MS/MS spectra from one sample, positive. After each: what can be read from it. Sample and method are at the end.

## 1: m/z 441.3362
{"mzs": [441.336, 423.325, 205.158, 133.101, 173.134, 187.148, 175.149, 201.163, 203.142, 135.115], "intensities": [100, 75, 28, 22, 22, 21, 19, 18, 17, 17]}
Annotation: The ion is C29H45O3+. RT = 364 s.
Annotated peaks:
133.101 C10H13+
175.149 C13H19+
187.148 C14H19+
201.163 C15H21+
203.142 C14H19O+
205.158 C14H21O+
423.325 C29H43O2+ (H2O lost)
441.336 C29H45O3+ precursor

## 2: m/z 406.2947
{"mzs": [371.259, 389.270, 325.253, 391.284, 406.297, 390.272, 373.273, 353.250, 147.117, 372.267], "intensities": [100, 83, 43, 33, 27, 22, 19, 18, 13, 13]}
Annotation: The ion is C24H40NO4+. Class: Steroids and steroid derivatives. RT = 362 s.
Annotated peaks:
147.117 C11H15+
325.253 C23H33O+ (CH7NO3 lost)
353.250 C24H33O2+ (2 H2O + NH3 lost)
371.259 C24H35O3+ (H2O + NH3 lost)
389.270 C24H37O4+ (NH3 lost)
406.297 C24H40NO4+ precursor

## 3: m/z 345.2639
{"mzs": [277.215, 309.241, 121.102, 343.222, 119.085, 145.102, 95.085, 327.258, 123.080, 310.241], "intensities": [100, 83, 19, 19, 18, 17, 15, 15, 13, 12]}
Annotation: The ion is C19H37O5+. RT = 392 s.
Annotated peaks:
95.085 C7H11+
119.085 C9H11+
121.102 C9H13+
123.080 C8H11O+
145.102 C11H13+
277.215 C18H29O2+ (CH8O3 lost)
309.241 C19H33O3+ (2 H2O lost)

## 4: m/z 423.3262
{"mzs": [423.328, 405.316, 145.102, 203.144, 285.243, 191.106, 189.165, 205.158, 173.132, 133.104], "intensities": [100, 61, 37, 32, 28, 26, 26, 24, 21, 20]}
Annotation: The ion is C29H43O2+. RT = 363 s.
Annotated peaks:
145.102 C11H13+
173.132 C13H17+
191.106 C12H15O2+
203.144 C14H19O+
205.158 C14H21O+
405.316 C29H41O+ (H2O lost)
423.328 C29H43O2+ precursor

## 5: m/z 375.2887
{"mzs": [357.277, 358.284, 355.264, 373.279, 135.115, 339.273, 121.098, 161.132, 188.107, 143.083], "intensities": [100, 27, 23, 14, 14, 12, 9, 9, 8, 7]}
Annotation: The ion is C24H39O3+. Class: Steroids and steroid derivatives. RT = 391 s.
Annotated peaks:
161.132 C12H17+
357.277 C24H37O2+ (H2O lost)

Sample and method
Source: Mus musculus
Acquired on: maXis
Study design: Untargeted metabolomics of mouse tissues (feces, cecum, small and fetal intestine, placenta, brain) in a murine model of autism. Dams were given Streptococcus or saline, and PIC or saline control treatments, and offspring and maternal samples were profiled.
Treatment: control with PIC
Material: cecum
Data set: CalTech murine model autism study
Keywords: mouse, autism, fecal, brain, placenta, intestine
